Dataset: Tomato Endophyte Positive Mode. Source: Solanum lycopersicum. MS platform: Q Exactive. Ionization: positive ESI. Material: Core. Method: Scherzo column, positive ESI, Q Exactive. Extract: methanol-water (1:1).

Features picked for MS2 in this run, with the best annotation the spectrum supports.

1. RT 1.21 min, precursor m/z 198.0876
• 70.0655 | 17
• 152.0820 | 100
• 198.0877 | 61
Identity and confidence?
Likely formula C8H11N3O3 ([M+H]+, ion C8H12N3O3+). Class: Carboxylic acids and derivatives. (p = 0.95).
Structure candidates for C8H11N3O3 [M+H]+, most likely first: N-Acetylhistidine, CC(=O)NC(Cc1cnc[nH]1)C(=O)O: 15%; other: 85%
Peak formulas, by exact mass: 70.0655 C4H8N+; 152.0820 C7H10N3O+ loss of CH2O2; 198.0877 C8H12N3O3+ (precursor)

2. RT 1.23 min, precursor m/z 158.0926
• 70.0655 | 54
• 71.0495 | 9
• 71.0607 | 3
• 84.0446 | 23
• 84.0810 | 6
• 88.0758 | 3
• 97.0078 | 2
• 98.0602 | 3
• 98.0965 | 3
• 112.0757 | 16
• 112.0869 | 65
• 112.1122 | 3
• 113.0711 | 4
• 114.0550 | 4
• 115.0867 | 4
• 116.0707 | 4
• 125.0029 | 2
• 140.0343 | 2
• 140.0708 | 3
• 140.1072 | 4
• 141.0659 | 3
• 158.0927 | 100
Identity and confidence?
Likely formula C6H11N3O2 ([M+H]+, ion C6H12N3O2+). (p = 0.81).
Peak formulas, by exact mass: 70.0655 C4H8N+ loss of C2H4N2O2; 71.0495 C4H7O+ loss of C2H5N3O; 71.0607 C3H7N2+ loss of C3H5NO2; 84.0446 C4H6NO+ loss of C2H6N2O; 84.0810 C5H10N+ loss of CH2N2O2; 88.0758 C4H10NO+ loss of C2H2N2O; 98.0602 C5H8NO+ loss of CH4N2O; 112.0869 C5H10N3+ loss of CH2O2; 113.0711 C5H9N2O+ loss of CH3NO; 114.0550 C5H8NO2+ loss of CH4N2; 115.0867 C5H11N2O+ loss of HNCO; 116.0707 C5H10NO2+ loss of CH2N2; 141.0659 C6H9N2O2+ loss of NH3; 158.0927 C6H12N3O2+ (precursor)

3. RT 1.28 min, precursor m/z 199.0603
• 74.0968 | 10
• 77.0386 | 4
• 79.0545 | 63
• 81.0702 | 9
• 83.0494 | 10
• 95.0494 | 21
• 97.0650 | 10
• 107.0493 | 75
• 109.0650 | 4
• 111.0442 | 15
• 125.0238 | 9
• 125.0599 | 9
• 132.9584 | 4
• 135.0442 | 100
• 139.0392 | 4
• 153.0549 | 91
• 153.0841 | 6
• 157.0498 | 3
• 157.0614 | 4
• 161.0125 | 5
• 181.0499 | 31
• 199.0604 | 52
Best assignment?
Ion formula C9H11O5+; adduct and structure open. (p = 1.00).
Peak formulas, by exact mass: 77.0386 C6H5+; 79.0545 C6H7+; 81.0702 C6H9+; 83.0494 C5H7O+; 95.0494 C6H7O+; 97.0650 C6H9O+; 107.0493 C7H7O+ loss of C2H4O4; 111.0442 C6H7O2+ loss of C3H4O3; 125.0238 C6H5O3+ loss of C3H6O2; 125.0599 C7H9O2+ loss of C2H2O3; 135.0442 C8H7O2+ loss of CH2O2 + H2O; 153.0549 C8H9O3+ loss of CH2O2; 181.0499 C9H9O4+ loss of H2O; 199.0604 C9H11O5+ (precursor)

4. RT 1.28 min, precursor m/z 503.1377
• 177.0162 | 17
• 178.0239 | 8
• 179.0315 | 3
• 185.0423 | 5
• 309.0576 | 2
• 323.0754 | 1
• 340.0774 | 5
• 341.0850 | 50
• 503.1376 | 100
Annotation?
Likely formula C19H28O14 ([M+Na]+, ion C19H28NaO14+). (p = 0.99).
Structure candidates for C19H28O14 [M+Na]+, most likely first: COc1cc(O)cc(OC2OC(CO)C(O)C(O)C2O)c1OC1OC(CO)C(O)C(O)C1O (in silico): 11%; COc1c(OC2OC(CO)C(O)C(O)C2O)ccc(OC2OC(CO)C(O)C(O)C2O)c1O (in silico): 4%; COc1cc(OC2OC(CO)C(O)C(O)C2O)cc(O)c1OC1OC(CO)C(O)C(O)C1O (in silico): 4%; other: 81%
Peak formulas, by exact mass: 177.0162 C7H6NaO4+; 178.0239 C7H7NaO4+•; 179.0315 C7H8NaO4+; 185.0423 C6H10NaO5+; 340.0774 C13H17NaO9+•; 341.0850 C13H18NaO9+; 503.1376 C19H28NaO14+ (precursor)

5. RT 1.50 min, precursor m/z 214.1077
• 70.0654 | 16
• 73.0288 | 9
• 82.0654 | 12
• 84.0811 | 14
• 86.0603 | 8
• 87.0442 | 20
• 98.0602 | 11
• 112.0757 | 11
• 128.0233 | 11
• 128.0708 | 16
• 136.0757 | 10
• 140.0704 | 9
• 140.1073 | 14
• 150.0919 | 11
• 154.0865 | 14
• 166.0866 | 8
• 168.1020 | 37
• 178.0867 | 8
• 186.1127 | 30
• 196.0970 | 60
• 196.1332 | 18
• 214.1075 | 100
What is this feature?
Ion formula C10H16NO4+; adduct and structure open. (p = 1.00).
Peak formulas, by exact mass: 70.0654 C4H8N+; 73.0288 C3H5O2+; 82.0654 C5H8N+; 84.0811 C5H10N+; 86.0603 C4H8NO+; 87.0442 C4H7O2+; 98.0602 C5H8NO+; 112.0757 C6H10NO+; 128.0708 C6H10NO2+ loss of C4H6O2; 136.0757 C8H10NO+ loss of C2H6O3; 140.0704 C7H10NO2+ loss of C3H6O2; 140.1073 C8H14NO+ loss of C2H2O3; 150.0919 C9H12NO+ loss of CH2O2 + H2O; 154.0865 C8H12NO2+ loss of C2H4O2; 166.0866 C9H12NO2+ loss of CH4O2; 168.1020 C9H14NO2+ loss of CH2O2; 178.0867 C10H12NO2+ loss of 2 H2O; 186.1127 C9H16NO3+ loss of CO; 196.0970 C10H14NO3+ loss of H2O; 214.1075 C10H16NO4+ (precursor)

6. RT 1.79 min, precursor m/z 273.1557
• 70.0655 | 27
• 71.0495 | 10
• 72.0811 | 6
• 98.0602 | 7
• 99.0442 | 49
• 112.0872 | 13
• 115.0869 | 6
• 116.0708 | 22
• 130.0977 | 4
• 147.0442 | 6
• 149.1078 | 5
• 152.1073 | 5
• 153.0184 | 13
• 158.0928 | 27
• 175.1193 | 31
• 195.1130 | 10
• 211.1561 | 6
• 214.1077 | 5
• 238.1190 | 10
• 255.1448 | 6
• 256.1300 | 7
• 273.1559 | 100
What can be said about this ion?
Level 3: related to the [M+H]+ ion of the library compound, CCC=CC(=O)NC(CCCNC(=N)N)C(=O)O, with +O (+15.9949 Da). (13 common, 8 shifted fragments) Ion C11H21N4O4+, neutral C11H20N4O4. The link is tentative.
Peak formulas, by exact mass: 70.0655 C4H8N+; 71.0495 C4H7O+; 72.0811 C4H10N+; 98.0602 C5H8NO+; 99.0442 C5H7O2+; 112.0872 C5H10N3+; 115.0869 C5H11N2O+; 116.0708 C5H10NO2+; 130.0977 C5H12N3O+; 152.1073 C9H14NO+; 158.0928 C6H12N3O2+; 175.1193 C6H15N4O2+ loss of C5H6O2; 195.1130 C10H15N2O2+ loss of CH6N2O2; 214.1077 C10H16NO4+ loss of CH5N3; 255.1448 C11H19N4O3+ loss of H2O; 256.1300 C11H18N3O4+ loss of NH3; 273.1559 C11H21N4O4+ (precursor)

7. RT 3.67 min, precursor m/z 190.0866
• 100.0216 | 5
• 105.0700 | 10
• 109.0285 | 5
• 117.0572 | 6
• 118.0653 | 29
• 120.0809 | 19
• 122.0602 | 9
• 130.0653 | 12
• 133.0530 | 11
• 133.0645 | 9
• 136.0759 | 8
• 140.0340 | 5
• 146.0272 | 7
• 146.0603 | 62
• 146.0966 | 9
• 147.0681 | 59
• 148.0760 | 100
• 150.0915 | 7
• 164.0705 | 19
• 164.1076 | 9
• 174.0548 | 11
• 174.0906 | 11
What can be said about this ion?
Ion formula C11H12NO2+; adduct and structure open. (p = 1.00).
Peak formulas, by exact mass: 105.0700 C8H9+ loss of C3H3NO2; 109.0285 C6H5O2+ loss of C5H7N; 118.0653 C8H8N+ loss of C3H4O2; 120.0809 C8H10N+ loss of C3H2O2; 122.0602 C7H8NO+ loss of C4H4O; 130.0653 C9H8N+ loss of C2H4O2; 133.0530 C8H7NO+•; 133.0645 C9H9O+ loss of C2H3NO; 136.0759 C8H10NO+ loss of C3H2O; 146.0603 C9H8NO+ loss of C2H4O; 146.0966 C10H12N+ loss of CO2; 147.0681 C9H9NO+•; 148.0760 C9H10NO+ loss of C2H2O; 164.0705 C9H10NO2+ loss of C2H2; 174.0548 C10H8NO2+ loss of CH4

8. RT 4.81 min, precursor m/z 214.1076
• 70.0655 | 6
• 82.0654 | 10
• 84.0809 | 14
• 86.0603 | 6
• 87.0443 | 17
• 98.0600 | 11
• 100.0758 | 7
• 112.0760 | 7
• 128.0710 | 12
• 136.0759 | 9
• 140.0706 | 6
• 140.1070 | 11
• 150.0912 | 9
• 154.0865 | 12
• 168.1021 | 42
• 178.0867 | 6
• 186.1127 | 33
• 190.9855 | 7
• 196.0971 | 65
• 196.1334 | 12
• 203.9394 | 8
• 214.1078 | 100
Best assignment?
Ion formula C10H16NO4+; adduct and structure open. (p = 1.00).
Peak formulas, by exact mass: 70.0655 C4H8N+; 82.0654 C5H8N+; 84.0809 C5H10N+; 86.0603 C4H8NO+; 87.0443 C4H7O2+; 98.0600 C5H8NO+; 100.0758 C5H10NO+; 112.0760 C6H10NO+; 128.0710 C6H10NO2+ loss of C4H6O2; 136.0759 C8H10NO+ loss of C2H6O3; 140.0706 C7H10NO2+ loss of C3H6O2; 140.1070 C8H14NO+ loss of C2H2O3; 150.0912 C9H12NO+ loss of CH2O2 + H2O; 154.0865 C8H12NO2+ loss of C2H4O2; 168.1021 C9H14NO2+ loss of CH2O2; 178.0867 C10H12NO2+ loss of 2 H2O; 186.1127 C9H16NO3+ loss of CO; 196.0971 C10H14NO3+ loss of H2O; 214.1078 C10H16NO4+ (precursor)

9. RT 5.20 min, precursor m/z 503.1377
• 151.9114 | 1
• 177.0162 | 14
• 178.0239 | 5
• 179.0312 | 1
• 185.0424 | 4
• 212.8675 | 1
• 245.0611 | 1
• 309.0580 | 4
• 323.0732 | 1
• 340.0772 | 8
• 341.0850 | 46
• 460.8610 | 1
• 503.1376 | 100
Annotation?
Likely formula C19H28O14 ([M+Na]+, ion C19H28NaO14+). Class: Organooxygen compounds. (p = 0.99).
Structure candidates for C19H28O14 [M+Na]+, most likely first: COc1cc(O)cc(OC2OC(CO)C(O)C(O)C2O)c1OC1OC(CO)C(O)C(O)C1O (in silico): 11%; COc1c(OC2OC(CO)C(O)C(O)C2O)ccc(OC2OC(CO)C(O)C(O)C2O)c1O (in silico): 4%; COc1cc(OC2OC(CO)C(O)C(O)C2O)cc(O)c1OC1OC(CO)C(O)C(O)C1O (in silico): 4%; other: 81%
Peak formulas, by exact mass: 177.0162 C7H6NaO4+; 178.0239 C7H7NaO4+•; 185.0424 C6H10NaO5+; 309.0580 C12H14NaO8+; 340.0772 C13H17NaO9+•; 341.0850 C13H18NaO9+; 503.1376 C19H28NaO14+ (precursor)

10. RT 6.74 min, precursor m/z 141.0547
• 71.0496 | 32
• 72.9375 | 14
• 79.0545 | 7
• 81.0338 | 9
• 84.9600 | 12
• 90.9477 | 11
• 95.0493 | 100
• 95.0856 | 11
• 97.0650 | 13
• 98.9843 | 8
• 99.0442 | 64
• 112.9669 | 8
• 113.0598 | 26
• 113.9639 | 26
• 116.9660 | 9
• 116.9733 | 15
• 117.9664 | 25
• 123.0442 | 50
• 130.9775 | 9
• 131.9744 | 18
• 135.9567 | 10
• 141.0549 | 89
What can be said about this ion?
Ion formula C7H9O3+; adduct and structure open. (p = 1.00).
Peak formulas, by exact mass: 71.0496 C4H7O+ loss of C3H2O2; 79.0545 C6H7+ loss of CH2O3; 81.0338 C5H5O+ loss of C2H4O2; 95.0493 C6H7O+ loss of CH2O2; 97.0650 C6H9O+ loss of CO2; 99.0442 C5H7O2+ loss of C2H2O; 113.0598 C6H9O2+ loss of CO; 123.0442 C7H7O2+ loss of H2O; 141.0549 C7H9O3+ (precursor)

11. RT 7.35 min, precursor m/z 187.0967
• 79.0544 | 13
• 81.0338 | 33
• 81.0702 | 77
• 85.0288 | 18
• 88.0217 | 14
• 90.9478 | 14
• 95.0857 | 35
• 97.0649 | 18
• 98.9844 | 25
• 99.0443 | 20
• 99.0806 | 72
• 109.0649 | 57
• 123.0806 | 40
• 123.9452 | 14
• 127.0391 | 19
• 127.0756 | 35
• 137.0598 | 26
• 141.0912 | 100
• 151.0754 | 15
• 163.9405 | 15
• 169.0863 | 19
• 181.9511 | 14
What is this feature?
Likely formula C9H14O4 ([M+H]+, ion C9H15O4+). (p = 0.93).
Peak formulas, by exact mass: 79.0544 C6H7+; 81.0338 C5H5O+; 81.0702 C6H9+; 85.0288 C4H5O2+; 95.0857 C7H11+ loss of C2H4O4; 97.0649 C6H9O+ loss of C3H6O3; 99.0443 C5H7O2+ loss of C4H8O2; 99.0806 C6H11O+ loss of C3H4O3; 109.0649 C7H9O+ loss of C2H6O3; 123.0806 C8H11O+ loss of CH2O2 + H2O; 127.0391 C6H7O3+ loss of C3H8O; 127.0756 C7H11O2+ loss of C2H4O2; 137.0598 C8H9O2+ loss of CH6O2; 141.0912 C8H13O2+ loss of CH2O2; 151.0754 C9H11O2+ loss of 2 H2O; 169.0863 C9H13O3+ loss of H2O

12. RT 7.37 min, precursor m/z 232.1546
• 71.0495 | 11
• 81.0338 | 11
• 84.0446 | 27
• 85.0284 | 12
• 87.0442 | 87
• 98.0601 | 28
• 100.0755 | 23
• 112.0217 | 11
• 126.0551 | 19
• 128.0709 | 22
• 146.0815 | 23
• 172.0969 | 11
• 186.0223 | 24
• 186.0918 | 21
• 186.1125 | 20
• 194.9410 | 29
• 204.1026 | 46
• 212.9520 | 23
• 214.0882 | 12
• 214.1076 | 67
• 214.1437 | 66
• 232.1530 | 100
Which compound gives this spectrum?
Ion formula C11H22NO4+; adduct and structure open. (p = 0.93).
Peak formulas, by exact mass: 71.0495 C4H7O+; 81.0338 C5H5O+; 84.0446 C4H6NO+; 85.0284 C4H5O2+; 87.0442 C4H7O2+; 98.0601 C5H8NO+; 100.0755 C5H10NO+; 126.0551 C6H8NO2+; 128.0709 C6H10NO2+; 146.0815 C6H12NO3+ loss of C5H10O; 172.0969 C8H14NO3+ loss of C3H8O; 186.1125 C9H16NO3+ loss of C2H6O; 214.1437 C11H20NO3+ loss of H2O; 232.1530 C11H22NO4+ (precursor)

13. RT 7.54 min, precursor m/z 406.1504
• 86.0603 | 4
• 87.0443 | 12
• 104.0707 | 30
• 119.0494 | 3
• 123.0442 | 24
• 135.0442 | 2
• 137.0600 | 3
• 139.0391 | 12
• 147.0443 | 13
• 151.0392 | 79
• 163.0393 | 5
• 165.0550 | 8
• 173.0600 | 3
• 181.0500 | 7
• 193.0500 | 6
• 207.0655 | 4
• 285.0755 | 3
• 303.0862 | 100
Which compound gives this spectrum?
Likely formula C20H23NO8 ([M+H]+, ion C20H24NO8+). Class: Flavonoids. (p = 0.94).
Structure candidates for C20H23NO8 [M+H]+, most likely first: O=C(O)CCCNCc1c(O)cc(O)c2c1OC(c1ccc(O)c(O)c1)C(O)C2 (in silico): 20%; other: 80%
Peak formulas, by exact mass: 86.0603 C4H8NO+; 87.0443 C4H7O2+; 104.0707 C4H10NO2+; 123.0442 C7H7O2+; 139.0391 C7H7O3+; 147.0443 C9H7O2+; 151.0392 C8H7O3+; 163.0393 C9H7O3+; 165.0550 C9H9O3+; 181.0500 C9H9O4+; 193.0500 C10H9O4+; 303.0862 C16H15O6+

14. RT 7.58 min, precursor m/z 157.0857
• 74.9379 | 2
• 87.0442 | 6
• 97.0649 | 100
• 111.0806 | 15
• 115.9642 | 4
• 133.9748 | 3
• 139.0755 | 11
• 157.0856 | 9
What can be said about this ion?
Ion formula C8H13O3+; adduct and structure open. (p = 1.00).
Peak formulas, by exact mass: 87.0442 C4H7O2+ loss of C4H6O; 97.0649 C6H9O+ loss of C2H4O2; 111.0806 C7H11O+ loss of CH2O2; 139.0755 C8H11O2+ loss of H2O; 157.0856 C8H13O3+ (precursor)

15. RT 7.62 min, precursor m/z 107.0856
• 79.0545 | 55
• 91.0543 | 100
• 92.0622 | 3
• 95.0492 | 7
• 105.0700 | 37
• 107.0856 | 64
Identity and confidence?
Ion formula C8H11+; adduct and structure open. (p = 1.00).
Structure candidates for C8H12O [M+H-H2O]+, most likely first: 2,5-dimethylcyclohexa-2,4-dien-1-ol, CC1=CC=C(C)C(O)C1: 7%; 1,5-dimethylcyclohexa-2,4-dien-1-ol, CC1=CC=CC(C)(O)C1: 6%; 1,4-dimethylcyclohexa-2,4-dien-1-ol, CC1=CCC(C)(O)C=C1: 5%; other: 82%
Peak formulas, by exact mass: 79.0545 C6H7+ loss of C2H4; 91.0543 C7H7+ loss of CH4; 107.0856 C8H11+ (precursor)

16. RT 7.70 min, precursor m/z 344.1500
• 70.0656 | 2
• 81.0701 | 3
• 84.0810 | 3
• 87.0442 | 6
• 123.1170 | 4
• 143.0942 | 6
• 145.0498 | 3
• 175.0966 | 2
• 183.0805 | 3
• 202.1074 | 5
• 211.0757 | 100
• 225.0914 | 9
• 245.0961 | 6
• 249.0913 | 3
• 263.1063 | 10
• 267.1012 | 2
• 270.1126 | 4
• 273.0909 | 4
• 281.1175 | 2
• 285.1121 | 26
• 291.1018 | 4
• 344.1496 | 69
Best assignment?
Best ion formula, uncertain: C19H22NO5+. (p = 0.84).
Peak formulas, by exact mass: 87.0442 C4H7O2+; 202.1074 C9H16NO4+; 211.0757 C14H11O2+; 225.0914 C15H13O2+; 245.0961 C18H13O+ loss of CH9NO4; 263.1063 C18H15O2+ loss of CH7NO3; 270.1126 C16H16NO3+ loss of C3H6O2; 273.0909 C19H13O2+ loss of H9NO3; 285.1121 C17H17O4+ loss of C2H5NO; 291.1018 C19H15O3+ loss of 2 H2O + NH3; 344.1496 C19H22NO5+ (precursor)

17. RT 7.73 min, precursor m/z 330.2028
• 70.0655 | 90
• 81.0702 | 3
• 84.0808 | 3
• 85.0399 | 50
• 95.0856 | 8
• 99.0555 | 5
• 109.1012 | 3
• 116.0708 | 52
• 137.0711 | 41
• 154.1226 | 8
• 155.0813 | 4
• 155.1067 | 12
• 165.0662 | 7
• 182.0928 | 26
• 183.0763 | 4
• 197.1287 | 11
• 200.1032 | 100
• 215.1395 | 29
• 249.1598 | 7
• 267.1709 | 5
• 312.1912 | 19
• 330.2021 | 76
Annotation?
Ion formula C15H28N3O5+; adduct and structure open. Class: Carboxylic acids and derivatives. (p = 0.98).
Peak formulas, by exact mass: 70.0655 C4H8N+; 85.0399 C3H5N2O+; 95.0856 C7H11+; 99.0555 C4H7N2O+; 116.0708 C5H10NO2+; 137.0711 C7H9N2O+; 154.1226 C9H16NO+; 155.1067 C9H15O2+; 165.0662 C8H9N2O2+; 182.0928 C8H12N3O2+; 183.0763 C8H11N2O3+; 197.1287 C10H17N2O2+; 200.1032 C8H14N3O3+; 215.1395 C10H19N2O3+; 249.1598 C14H21N2O2+ loss of CH7NO3; 267.1709 C14H23N2O3+ loss of CH5NO2; 312.1912 C15H26N3O4+ loss of H2O; 330.2021 C15H28N3O5+ (precursor)

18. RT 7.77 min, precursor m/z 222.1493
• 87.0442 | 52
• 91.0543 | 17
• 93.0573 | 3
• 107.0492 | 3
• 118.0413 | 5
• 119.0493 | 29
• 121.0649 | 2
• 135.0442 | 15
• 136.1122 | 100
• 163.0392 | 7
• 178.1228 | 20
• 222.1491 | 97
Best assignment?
Ion formula C13H20NO2+; adduct and structure open. (p = 0.99).
Peak formulas, by exact mass: 87.0442 C4H7O2+; 91.0543 C7H7+; 119.0493 C8H7O+; 135.0442 C8H7O2+ loss of C5H13N; 136.1122 C9H14N+ loss of C4H6O2; 178.1228 C11H16NO+ loss of C2H4O; 222.1491 C13H20NO2+ (precursor)

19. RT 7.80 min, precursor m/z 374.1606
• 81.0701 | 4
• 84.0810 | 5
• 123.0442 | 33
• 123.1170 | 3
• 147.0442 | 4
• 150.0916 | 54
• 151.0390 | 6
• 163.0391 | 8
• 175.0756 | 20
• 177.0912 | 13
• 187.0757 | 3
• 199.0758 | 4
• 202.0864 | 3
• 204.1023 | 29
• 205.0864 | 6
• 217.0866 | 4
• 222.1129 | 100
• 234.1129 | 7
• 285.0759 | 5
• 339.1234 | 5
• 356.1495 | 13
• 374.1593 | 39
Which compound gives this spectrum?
Ion formula C20H24NO6+; adduct and structure open. Class: Flavonoids. (p = 1.00).
Peak formulas, by exact mass: 84.0810 C5H10N+; 123.0442 C7H7O2+; 150.0916 C9H12NO+; 151.0390 C8H7O3+; 163.0391 C9H7O3+; 175.0756 C11H11O2+; 177.0912 C11H13O2+; 204.1023 C12H14NO2+; 205.0864 C12H13O3+; 217.0866 C13H13O3+; 222.1129 C12H16NO3+; 234.1129 C13H16NO3+; 285.0759 C16H13O5+ loss of C4H11NO; 339.1234 C20H19O5+ loss of H2O + NH3; 356.1495 C20H22NO5+ loss of H2O; 374.1593 C20H24NO6+ (precursor)

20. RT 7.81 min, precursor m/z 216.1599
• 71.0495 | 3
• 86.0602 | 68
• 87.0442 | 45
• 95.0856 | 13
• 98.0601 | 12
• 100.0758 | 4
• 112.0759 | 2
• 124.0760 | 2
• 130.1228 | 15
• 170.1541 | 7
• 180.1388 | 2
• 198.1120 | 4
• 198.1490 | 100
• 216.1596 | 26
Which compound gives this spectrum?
Likely formula C11H21NO3 ([M+H]+, ion C11H22NO3+). Class: Carboxylic acids and derivatives. (p = 0.93).
Peak formulas, by exact mass: 86.0602 C4H8NO+; 87.0442 C4H7O2+; 95.0856 C7H11+; 98.0601 C5H8NO+; 100.0758 C5H10NO+; 130.1228 C7H16NO+ loss of C4H6O2; 170.1541 C10H20NO+ loss of CH2O2; 198.1490 C11H20NO2+ loss of H2O; 216.1596 C11H22NO3+ (precursor)

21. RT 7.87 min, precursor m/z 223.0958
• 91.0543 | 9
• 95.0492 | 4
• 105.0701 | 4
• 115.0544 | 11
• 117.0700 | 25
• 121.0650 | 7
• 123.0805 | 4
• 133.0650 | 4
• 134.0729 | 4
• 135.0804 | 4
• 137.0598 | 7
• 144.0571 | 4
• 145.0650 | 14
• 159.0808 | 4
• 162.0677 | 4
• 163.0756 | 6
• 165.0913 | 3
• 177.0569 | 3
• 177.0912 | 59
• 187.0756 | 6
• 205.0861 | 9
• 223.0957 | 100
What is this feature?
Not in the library, but it fragments like 6-hydroxy-8-methoxy-3-methyl-3,4-dihydroisocoumarin (COc1cc(O)cc2c1C(=O)OC(C)C2) offset by +14.0157 = +CH2. (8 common, 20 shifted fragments) Likely C12H14O4, observed as [M+H]+. Treat the relationship as a lead only.
Peak formulas, by exact mass: 91.0543 C7H7+; 95.0492 C6H7O+; 105.0701 C8H9+; 115.0544 C9H7+; 117.0700 C9H9+; 121.0650 C8H9O+; 133.0650 C9H9O+ loss of C3H6O3; 135.0804 C9H11O+ loss of C3H4O3; 137.0598 C8H9O2+ loss of C4H6O2; 145.0650 C10H9O+ loss of C2H6O3; 159.0808 C11H11O+ loss of CH2O2 + H2O; 163.0756 C10H11O2+ loss of C2H4O2; 177.0912 C11H13O2+ loss of CH2O2; 187.0756 C12H11O2+ loss of 2 H2O; 205.0861 C12H13O3+ loss of H2O; 223.0957 C12H15O4+ (precursor)

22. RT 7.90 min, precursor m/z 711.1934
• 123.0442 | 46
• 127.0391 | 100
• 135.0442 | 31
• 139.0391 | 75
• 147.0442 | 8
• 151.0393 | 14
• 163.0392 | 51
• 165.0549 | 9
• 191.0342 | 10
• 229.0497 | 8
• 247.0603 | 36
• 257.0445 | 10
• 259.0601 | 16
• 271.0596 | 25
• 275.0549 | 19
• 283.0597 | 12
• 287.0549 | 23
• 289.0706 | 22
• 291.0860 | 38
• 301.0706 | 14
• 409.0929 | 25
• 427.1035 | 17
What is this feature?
Likely formula C35H34O16 ([M+H]+, ion C35H35O16+). Class: Flavonoids. (p = 0.97).
Structure candidates for C35H34O16 [M+H]+, most likely first: Oc1cc(O)c2c(c1)OC(c1ccc(O)c(O)c1)C(OC1OCC(O)C(O)C1O)C2c1c(O)cc(O)c2c1OC(c1ccc(O)c(O)c1)C(O)C2 (in silico): 16%; Oc1cc(O)c2c(c1)OC(c1ccc(O)c(O)c1)C(O)C2c1c(OC2OCC(O)C(O)C2O)cc(O)c2c1OC(c1ccc(O)c(O)c1)C(O)C2: 6%; other: 78%
Peak formulas, by exact mass: 123.0442 C7H7O2+; 127.0391 C6H7O3+; 135.0442 C8H7O2+; 139.0391 C7H7O3+; 147.0442 C9H7O2+; 151.0393 C8H7O3+; 163.0392 C9H7O3+; 165.0549 C9H9O3+; 191.0342 C10H7O4+; 229.0497 C13H9O4+; 247.0603 C13H11O5+; 257.0445 C14H9O5+; 259.0601 C14H11O5+; 271.0596 C15H11O5+; 275.0549 C14H11O6+; 283.0597 C16H11O5+; 287.0549 C15H11O6+; 289.0706 C15H13O6+; 291.0860 C15H15O6+; 301.0706 C16H13O6+; 409.0929 C22H17O8+; 427.1035 C22H19O9+

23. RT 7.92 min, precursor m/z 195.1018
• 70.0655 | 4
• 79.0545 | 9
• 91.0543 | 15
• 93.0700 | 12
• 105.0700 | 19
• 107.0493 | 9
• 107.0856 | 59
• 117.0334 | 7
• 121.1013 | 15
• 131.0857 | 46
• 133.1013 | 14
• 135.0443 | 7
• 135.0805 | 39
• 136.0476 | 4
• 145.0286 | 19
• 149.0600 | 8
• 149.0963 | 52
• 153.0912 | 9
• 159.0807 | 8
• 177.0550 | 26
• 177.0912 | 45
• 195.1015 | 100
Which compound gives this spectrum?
Ion formula C11H15O3+; adduct and structure open. (p = 1.00).
Peak formulas, by exact mass: 79.0545 C6H7+; 91.0543 C7H7+; 93.0700 C7H9+; 105.0700 C8H9+ loss of C3H6O3; 107.0493 C7H7O+ loss of C4H8O2; 107.0856 C8H11+ loss of C3H4O3; 117.0334 C8H5O+ loss of C3H10O2; 121.1013 C9H13+ loss of C2H2O3; 131.0857 C10H11+ loss of CH2O2 + H2O; 133.1013 C10H13+ loss of CH2O3; 135.0443 C8H7O2+ loss of C3H8O; 135.0805 C9H11O+ loss of C2H4O2; 149.0600 C9H9O2+ loss of C2H6O; 149.0963 C10H13O+ loss of CH2O2; 153.0912 C9H13O2+ loss of C2H2O; 159.0807 C11H11O+ loss of 2 H2O; 177.0912 C11H13O2+ loss of H2O; 195.1015 C11H15O3+ (precursor)

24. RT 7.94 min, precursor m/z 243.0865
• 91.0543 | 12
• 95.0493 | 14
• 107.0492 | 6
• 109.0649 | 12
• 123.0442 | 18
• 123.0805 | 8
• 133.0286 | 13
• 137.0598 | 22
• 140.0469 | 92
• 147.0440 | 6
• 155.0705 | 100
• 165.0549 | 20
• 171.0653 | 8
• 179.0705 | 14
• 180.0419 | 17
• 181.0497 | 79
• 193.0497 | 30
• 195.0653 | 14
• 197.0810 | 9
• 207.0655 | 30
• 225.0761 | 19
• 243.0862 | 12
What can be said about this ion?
Likely formula C11H14O6 ([M+H]+, ion C11H15O6+). Class: Organooxygen compounds. (p = 1.00).
Structure candidates for C11H14O6 [M+H]+, most likely first: 2,3-dihydroxy-1-(4-hydroxy-3,5-dimethoxyphenyl)propan-1-one, COc1cc(C(=O)C(O)CO)cc(OC)c1O: 48%; methyl 2-hydroxy-2-(4-hydroxy-3,5-dimethoxyphenyl)acetate, COC(=O)C(O)c1cc(OC)c(O)c(OC)c1: 4%; other: 48%
Peak formulas, by exact mass: 91.0543 C7H7+; 95.0493 C6H7O+; 107.0492 C7H7O+; 109.0649 C7H9O+; 123.0442 C7H7O2+; 123.0805 C8H11O+; 133.0286 C8H5O2+; 137.0598 C8H9O2+; 140.0469 C7H8O3+•; 147.0440 C9H7O2+ loss of C2H8O4; 155.0705 C8H11O3+ loss of C3H4O3; 165.0549 C9H9O3+ loss of C2H6O3; 171.0653 C8H11O4+ loss of C3H4O2; 179.0705 C10H11O3+ loss of CH2O2 + H2O; 180.0419 C9H8O4+•; 181.0497 C9H9O4+ loss of C2H6O2; 193.0497 C10H9O4+ loss of CH6O2; 195.0653 C10H11O4+ loss of CH4O2; 197.0810 C10H13O4+ loss of CH2O2; 207.0655 C11H11O4+ loss of 2 H2O; 225.0761 C11H13O5+ loss of H2O; 243.0862 C11H15O6+ (precursor)

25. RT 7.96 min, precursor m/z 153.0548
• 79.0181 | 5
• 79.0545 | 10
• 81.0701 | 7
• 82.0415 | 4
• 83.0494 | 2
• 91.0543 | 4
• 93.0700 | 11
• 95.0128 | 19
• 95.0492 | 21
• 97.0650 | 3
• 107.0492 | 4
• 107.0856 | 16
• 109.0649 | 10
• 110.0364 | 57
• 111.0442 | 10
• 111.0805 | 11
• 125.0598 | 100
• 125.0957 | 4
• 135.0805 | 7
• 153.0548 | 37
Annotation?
Ion formula C8H9O3+; adduct and structure open. Possibly formed in the source. (p = 1.00).
Peak formulas, by exact mass: 79.0181 C5H3O+ loss of C3H6O2; 79.0545 C6H7+ loss of C2H2O3; 81.0701 C6H9+ loss of C2O3; 95.0128 C5H3O2+ loss of C3H6O; 95.0492 C6H7O+ loss of C2H2O2; 107.0492 C7H7O+ loss of CH2O2; 109.0649 C7H9O+ loss of CO2; 110.0364 C6H6O2+•; 111.0442 C6H7O2+ loss of C2H2O; 125.0598 C7H9O2+ loss of CO; 153.0548 C8H9O3+ (precursor)
